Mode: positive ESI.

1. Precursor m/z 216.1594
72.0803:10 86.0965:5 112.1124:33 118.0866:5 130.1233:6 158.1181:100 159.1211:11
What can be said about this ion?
Likely formula C11H21NO3 ([M+H]+, ion C11H22NO3+). Class: Carboxylic acids and derivatives. (p = 0.99). Retention time: 4.8 min.
Possible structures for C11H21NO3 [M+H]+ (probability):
  CCC(C)C(NC(C)CC(C)=O)C(=O)O: 19%
  CC(=O)CC(C)NC(CC(C)C)C(=O)O: 3%
  not listed: 78%
Annotated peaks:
  158.1181: C8H16NO2+ loss of C3H6O
  130.1233: C7H16NO+ loss of C4H6O2
  118.0866: C5H12NO2+ loss of C6H10O
  112.1124: C7H14N+
  86.0965: C5H12N+
  72.0803: C4H10N+

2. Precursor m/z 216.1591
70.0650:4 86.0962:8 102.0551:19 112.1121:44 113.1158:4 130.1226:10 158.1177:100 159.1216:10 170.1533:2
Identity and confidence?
Likely formula C11H21NO3 ([M+H]+, ion C11H22NO3+). Class: Carboxylic acids and derivatives. (p = 0.99). Retention time: 5.5 min.
Possible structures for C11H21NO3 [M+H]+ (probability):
  CCC(C)C(NC(C)CC(C)=O)C(=O)O: 19%
  CC(=O)CC(C)NC(CC(C)C)C(=O)O: 3%
  not listed: 78%
Annotated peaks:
  158.1177: C8H16NO2+ loss of C3H6O
  130.1226: C7H16NO+ loss of C4H6O2
  112.1121: C7H14N+
  102.0551: C4H8NO2+
  86.0962: C5H12N+

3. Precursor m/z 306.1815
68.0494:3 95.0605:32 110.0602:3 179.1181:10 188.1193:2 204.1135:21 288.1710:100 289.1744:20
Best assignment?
Tentative composition C16H24N3O3+. (p = 0.51). Retention time: 5.7 min.
Annotated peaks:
  288.1710: C16H22N3O2+ loss of H2O
  204.1135: C11H14N3O+
  179.1181: C10H15N2O+
  95.0605: C5H7N2+

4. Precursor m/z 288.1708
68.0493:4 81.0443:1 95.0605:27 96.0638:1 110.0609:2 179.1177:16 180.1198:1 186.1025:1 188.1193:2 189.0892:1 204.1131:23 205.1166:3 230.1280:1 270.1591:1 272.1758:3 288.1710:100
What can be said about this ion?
The ion is C16H22N3O2+. (p = 0.99) May be an in-source fragment of scan 3. Retention time: 5.7 min.
Annotated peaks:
  288.1710: precursor
  204.1131: C11H14N3O+ loss of C5H8O
  179.1177: C10H15N2O+
  110.0609: C6H8NO+
  95.0605: C5H7N2+
  81.0443: C4H5N2+
  68.0493: C4H6N+

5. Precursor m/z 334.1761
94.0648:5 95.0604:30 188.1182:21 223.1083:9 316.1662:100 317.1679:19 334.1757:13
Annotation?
Likely formula C17H23N3O4 ([M+H]+, ion C17H24N3O4+). (p = 0.71). Retention time: 5.7 min.
Annotated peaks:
  334.1757: precursor
  316.1662: C17H22N3O3+ loss of H2O
  223.1083: C11H15N2O3+
  188.1182: C11H14N3+
  95.0604: C5H7N2+
  94.0648: C6H8N+

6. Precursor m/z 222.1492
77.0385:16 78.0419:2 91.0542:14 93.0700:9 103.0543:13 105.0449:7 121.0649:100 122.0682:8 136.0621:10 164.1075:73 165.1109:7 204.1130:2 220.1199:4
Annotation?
The ion is C13H20NO2+. Class: Phenols. (p = 1.00). Retention time: 5.7 min.
Annotated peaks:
  164.1075: C10H14NO+ loss of C3H6O
  121.0649: C8H9O+
  103.0543: C8H7+
  93.0700: C7H9+
  91.0542: C7H7+
  77.0385: C6H5+

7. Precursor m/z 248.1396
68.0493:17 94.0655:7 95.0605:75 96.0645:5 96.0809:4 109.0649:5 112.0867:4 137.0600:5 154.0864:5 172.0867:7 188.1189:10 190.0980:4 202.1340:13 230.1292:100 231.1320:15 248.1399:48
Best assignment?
The ion is C13H18N3O2+. (p = 0.99). Retention time: 5.8 min.
Annotated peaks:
  248.1399: precursor
  230.1292: C13H16N3O+ loss of H2O
  202.1340: C12H16N3+ loss of CH2O2
  188.1189: C11H14N3+ loss of C2H4O2
  172.0867: C10H10N3+ loss of C3H8O2
  154.0864: C8H12NO2+ loss of C5H6N2
  137.0600: C8H9O2+
  109.0649: C7H9O+
  95.0605: C5H7N2+
  94.0655: C6H8N+
  68.0493: C4H6N+

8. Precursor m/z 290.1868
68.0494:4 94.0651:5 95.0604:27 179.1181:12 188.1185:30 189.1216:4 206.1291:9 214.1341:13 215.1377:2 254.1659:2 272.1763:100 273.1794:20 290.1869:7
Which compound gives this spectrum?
Likely formula C16H23N3O2 ([M+H]+, ion C16H24N3O2+). (p = 0.71). Retention time: 5.9 min.
Annotated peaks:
  290.1869: precursor
  272.1763: C16H22N3O+ loss of H2O
  214.1341: C13H16N3+ loss of C3H8O2
  206.1291: C11H16N3O+ loss of C5H8O
  188.1185: C11H14N3+
  179.1181: C10H15N2O+
  95.0604: C5H7N2+
  94.0651: C6H8N+
  68.0494: C4H6N+

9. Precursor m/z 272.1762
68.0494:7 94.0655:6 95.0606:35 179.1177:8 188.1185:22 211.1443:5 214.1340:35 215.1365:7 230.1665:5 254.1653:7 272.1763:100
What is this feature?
Tentative composition C16H22N3O+. (p = 0.51) Co-elutes with scan 8, which gives this ion as a fragment: possibly formed in the source. Retention time: 5.9 min.
Annotated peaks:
  272.1763: precursor
  254.1653: C16H20N3+ loss of H2O
  214.1340: C13H16N3+ loss of C3H6O
  188.1185: C11H14N3+ loss of C5H8O
  179.1177: C10H15N2O+ loss of C6H7N
  95.0606: C5H7N2+
  94.0655: C6H8N+
  68.0494: C4H6N+

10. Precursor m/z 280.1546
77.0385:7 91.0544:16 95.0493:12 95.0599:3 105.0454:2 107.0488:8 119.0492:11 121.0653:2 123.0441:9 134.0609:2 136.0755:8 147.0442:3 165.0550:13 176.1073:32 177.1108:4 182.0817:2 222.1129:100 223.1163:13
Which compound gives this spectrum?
The ion is C15H22NO4+. Class: Carboxylic acids and derivatives. (p = 0.98). Retention time: 6.0 min.
Annotated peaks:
  222.1129: C12H16NO3+ loss of C3H6O
  176.1073: C11H14NO+
  165.0550: C9H9O3+
  136.0755: C8H10NO+
  123.0441: C7H7O2+
  119.0492: C8H7O+
  107.0488: C7H7O+
  95.0493: C6H7O+
  91.0544: C7H7+
  77.0385: C6H5+

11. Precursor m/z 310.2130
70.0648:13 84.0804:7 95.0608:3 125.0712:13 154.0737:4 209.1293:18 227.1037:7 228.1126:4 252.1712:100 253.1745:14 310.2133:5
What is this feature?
C16H28N3O3+ fits the precursor and fragments; [M+H]+ of C16H27N3O3. Structure not assigned. Retention time: 6.0 min.
Annotated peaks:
  310.2133: precursor
  252.1712: C13H22N3O2+ loss of C3H6O
  209.1293: C11H17N2O2+
  125.0712: C6H9N2O+
  84.0804: C5H10N+
  70.0648: C4H8N+

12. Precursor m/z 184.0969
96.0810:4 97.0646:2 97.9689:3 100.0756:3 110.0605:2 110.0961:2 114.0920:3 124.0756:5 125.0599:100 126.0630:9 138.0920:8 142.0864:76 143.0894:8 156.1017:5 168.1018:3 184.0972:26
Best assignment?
Likely formula C9H13NO3 ([M+H]+, ion C9H14NO3+). (p = 0.84). Retention time: 6.0 min.
Annotated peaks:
  184.0972: precursor
  156.1017: C8H14NO2+ loss of CO
  142.0864: C7H12NO2+ loss of C2H2O
  138.0920: C8H12NO+ loss of CH2O2
  125.0599: C7H9O2+ loss of C2H5NO
  124.0756: C7H10NO+ loss of C2H4O2
  96.0810: C6H10N+ loss of C3H4O3

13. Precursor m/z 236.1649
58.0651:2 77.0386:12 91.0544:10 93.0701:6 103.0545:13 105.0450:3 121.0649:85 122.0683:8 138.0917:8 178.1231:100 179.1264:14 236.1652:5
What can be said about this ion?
Likely formula C14H21NO2 ([M+H]+, ion C14H22NO2+). (p = 0.99). Retention time: 6.1 min.
Annotated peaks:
  236.1652: precursor
  178.1231: C11H16NO+ loss of C3H6O
  138.0917: C8H12NO+ loss of C6H10O
  121.0649: C8H9O+
  103.0545: C8H7+
  93.0701: C7H9+
  91.0544: C7H7+
  77.0386: C6H5+

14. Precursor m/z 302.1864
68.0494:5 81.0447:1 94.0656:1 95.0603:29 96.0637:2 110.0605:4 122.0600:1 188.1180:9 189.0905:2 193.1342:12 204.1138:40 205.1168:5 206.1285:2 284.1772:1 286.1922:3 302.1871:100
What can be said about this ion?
Likely formula C17H23N3O2 ([M+H]+, ion C17H24N3O2+). (p = 0.76). Retention time: 6.2 min.
Annotated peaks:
  302.1871: precursor
  206.1285: C11H16N3O+ loss of C6H8O
  204.1138: C11H14N3O+ loss of C6H10O
  193.1342: C11H17N2O+
  189.0905: C12H13O2+
  188.1180: C11H14N3+
  110.0605: C6H8NO+
  95.0603: C5H7N2+
  68.0494: C4H6N+

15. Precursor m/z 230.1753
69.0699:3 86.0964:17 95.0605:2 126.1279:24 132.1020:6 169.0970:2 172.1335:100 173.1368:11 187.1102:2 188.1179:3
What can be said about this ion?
Likely formula C12H23NO3 ([M+H]+, ion C12H24NO3+). Class: Carboxylic acids and derivatives. (p = 0.95). Retention time: 6.3 min.
Possible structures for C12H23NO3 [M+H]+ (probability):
  4-methyl-2-[(2-methyl-4-oxopentan-2-yl)amino]pentanoic acid, CC(=O)CC(C)(C)NC(CC(C)C)C(=O)O: 8%
  CCC(C)C(NC(C)(C)CC(C)=O)C(=O)O (in silico): 5%
  not listed: 87%
Annotated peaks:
  172.1335: C9H18NO2+ loss of C3H6O
  132.1020: C6H14NO2+ loss of C6H10O
  126.1279: C8H16N+
  86.0964: C5H12N+

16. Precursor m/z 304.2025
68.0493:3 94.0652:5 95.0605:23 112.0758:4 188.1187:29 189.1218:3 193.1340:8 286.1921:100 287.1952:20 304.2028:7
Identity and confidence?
Likely formula C17H25N3O2 ([M+H]+, ion C17H26N3O2+). (p = 0.83). Retention time: 6.4 min.
Annotated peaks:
  304.2028: precursor
  286.1921: C17H24N3O+ loss of H2O
  193.1340: C11H17N2O+
  188.1187: C11H14N3+
  95.0605: C5H7N2+
  94.0652: C6H8N+

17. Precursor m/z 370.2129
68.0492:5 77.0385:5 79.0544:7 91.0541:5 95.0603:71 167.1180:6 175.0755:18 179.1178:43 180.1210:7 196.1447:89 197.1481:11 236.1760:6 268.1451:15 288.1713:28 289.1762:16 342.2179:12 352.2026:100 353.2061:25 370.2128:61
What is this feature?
Tentative composition C21H28N3O3+. (p = 0.77). Retention time: 6.5 min.
Annotated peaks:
  370.2128: precursor
  352.2026: C21H26N3O2+ loss of H2O
  342.2179: C20H28N3O2+ loss of CO
  288.1713: C16H22N3O2+ loss of C5H6O
  268.1451: C16H18N3O+
  236.1760: C13H22N3O+
  196.1447: C10H18N3O+
  179.1178: C10H15N2O+
  175.0755: C11H11O2+
  167.1180: C9H15N2O+
  95.0603: C5H7N2+
  91.0541: C7H7+
  79.0544: C6H7+
  77.0385: C6H5+
  68.0492: C4H6N+

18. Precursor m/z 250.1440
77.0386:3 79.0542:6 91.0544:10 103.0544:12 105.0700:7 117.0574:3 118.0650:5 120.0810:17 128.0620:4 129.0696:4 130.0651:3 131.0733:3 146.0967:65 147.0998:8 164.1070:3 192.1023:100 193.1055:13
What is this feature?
The ion is C14H20NO3+. Class: Carboxylic acids and derivatives. (p = 1.00). Retention time: 6.7 min.
Annotated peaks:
  192.1023: C11H14NO2+ loss of C3H6O
  146.0967: C10H12N+
  129.0696: C10H9+
  120.0810: C8H10N+
  118.0650: C8H8N+
  105.0700: C8H9+
  103.0544: C8H7+
  91.0544: C7H7+
  79.0542: C6H7+

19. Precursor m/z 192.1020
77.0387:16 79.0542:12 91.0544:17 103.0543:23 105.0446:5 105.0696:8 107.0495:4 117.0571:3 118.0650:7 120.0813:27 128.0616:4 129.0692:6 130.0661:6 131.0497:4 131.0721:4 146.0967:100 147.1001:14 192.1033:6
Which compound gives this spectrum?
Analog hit: 2-Hydroxy-N-phenylpropanamide | CC(O)C(=O)Nc1ccccc1 | [M+H]+ | delta +26.0157 | +C2H2. So [M+H]+ of C11H13NO2. The scaffold is a hypothesis. Co-elutes with scan 18, which gives this ion as a fragment: possibly formed in the source. Retention time: 6.7 min.
Annotated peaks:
  192.1033: precursor
  146.0967: C10H12N+ loss of CH2O2
  129.0692: C10H9+ loss of CH5NO2
  120.0813: C8H10N+ loss of C3H4O2
  118.0650: C8H8N+ loss of C3H6O2
  105.0696: C8H9+ loss of C3H5NO2
  103.0543: C8H7+ loss of C3H7NO2
  91.0544: C7H7+
  79.0542: C6H7+
  77.0387: C6H5+

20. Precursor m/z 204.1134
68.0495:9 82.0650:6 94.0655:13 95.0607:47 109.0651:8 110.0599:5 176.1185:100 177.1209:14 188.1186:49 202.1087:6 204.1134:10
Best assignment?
Likely formula C11H13N3O ([M+H]+, ion C11H14N3O+). (p = 0.88). Retention time: 6.7 min.
Annotated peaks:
  176.1185: C10H14N3+ loss of CO
  110.0599: C6H8NO+ loss of C5H6N2
  109.0651: C7H9O+ loss of C4H5N3
  95.0607: C5H7N2+
  94.0655: C6H8N+
  82.0650: C5H8N+
  68.0495: C4H6N+

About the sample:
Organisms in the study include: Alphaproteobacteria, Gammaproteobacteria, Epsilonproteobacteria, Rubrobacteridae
Mass spectrometer: maXis
Sample metadata: method: C18 reversed phase, positive ESI, maXis QToF; extract: acetone extract of biomass; material: bacterial cells
Data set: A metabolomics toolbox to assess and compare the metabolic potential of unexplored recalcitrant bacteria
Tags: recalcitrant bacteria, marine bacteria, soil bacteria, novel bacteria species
